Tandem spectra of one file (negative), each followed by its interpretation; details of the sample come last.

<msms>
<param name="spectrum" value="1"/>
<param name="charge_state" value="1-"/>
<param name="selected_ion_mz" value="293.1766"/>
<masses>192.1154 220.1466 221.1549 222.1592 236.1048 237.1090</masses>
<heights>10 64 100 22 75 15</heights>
<ann>"" "C14H20O2-•" "C14H21O2- (C3H4O2 lost)" "" "C13H16O4-•" ""</ann>
</msms>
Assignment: Ion formula C17H25O4-; adduct and structure open. Estimated probability 1.00. RT 5.5 min.

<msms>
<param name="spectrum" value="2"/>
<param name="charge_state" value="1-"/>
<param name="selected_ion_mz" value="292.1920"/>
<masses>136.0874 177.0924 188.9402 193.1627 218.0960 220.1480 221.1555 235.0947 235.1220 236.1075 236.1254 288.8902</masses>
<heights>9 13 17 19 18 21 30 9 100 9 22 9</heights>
<ann>"" "C11H13O2-" "" "" "" "" "C14H21O2- (C3H5NO lost)" "" "C13H17NO3-•" "" "" ""</ann>
</msms>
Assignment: C17H26NO3-; most likely C17H27NO3 as [M-H]-. No structure assigned. Estimated probability 0.95. RT 6.3 min.

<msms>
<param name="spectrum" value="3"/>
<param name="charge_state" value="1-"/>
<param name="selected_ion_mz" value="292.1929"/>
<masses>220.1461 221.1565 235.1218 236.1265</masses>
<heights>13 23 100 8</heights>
<ann>"C14H20O2-•" "" "C13H17NO3-•" ""</ann>
</msms>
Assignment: C17H26NO3-; most likely C17H27NO3 as [M-H]-. No structure assigned. Estimated probability 0.98. RT 6.3 min.

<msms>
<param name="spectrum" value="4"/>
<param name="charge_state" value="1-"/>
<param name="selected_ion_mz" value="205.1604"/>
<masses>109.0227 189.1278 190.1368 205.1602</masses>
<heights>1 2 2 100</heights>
<ann>"" "C13H17O- (CH4 lost)" "C13H18O-•" "C14H21O- precursor"</ann>
</msms>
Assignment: C14H21O-; most likely C14H22O as [M-H]-. No structure assigned. Estimated probability 0.94. RT 8.3 min.
Possible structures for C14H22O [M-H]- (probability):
- 2,4-di-tert-Butylphenol, CC(C)(C)c1ccc(O)c(C(C)(C)C)c1: 41%
- 2,6-Di-tert-butylphenol, CC(C)(C)c1cccc(C(C)(C)C)c1O: 25%
- 2,5-Di-tert-butylphenol, CC(C)(C)c1ccc(C(C)(C)C)c(O)c1: 14%
- not listed: 20%

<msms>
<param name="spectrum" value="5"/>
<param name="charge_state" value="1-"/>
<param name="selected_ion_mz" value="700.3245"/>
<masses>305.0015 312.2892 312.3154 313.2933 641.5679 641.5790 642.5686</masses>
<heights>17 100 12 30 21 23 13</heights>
<ann>"" "C15H34N7-" "" "" "" "" ""</ann>
</msms>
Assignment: Formula C38H45F2N7O2S ([M-H]-), rings plus double bonds: 19. No structure assigned. RT 9.2 min.

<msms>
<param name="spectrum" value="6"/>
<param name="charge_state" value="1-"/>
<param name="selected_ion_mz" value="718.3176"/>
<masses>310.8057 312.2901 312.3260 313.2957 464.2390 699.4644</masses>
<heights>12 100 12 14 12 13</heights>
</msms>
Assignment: Level 4: C37H43F2N7O6 | [M-H]-. RT 10.7 min.

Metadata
MS platform: Bruker timsTOF
Run type: blank
Project: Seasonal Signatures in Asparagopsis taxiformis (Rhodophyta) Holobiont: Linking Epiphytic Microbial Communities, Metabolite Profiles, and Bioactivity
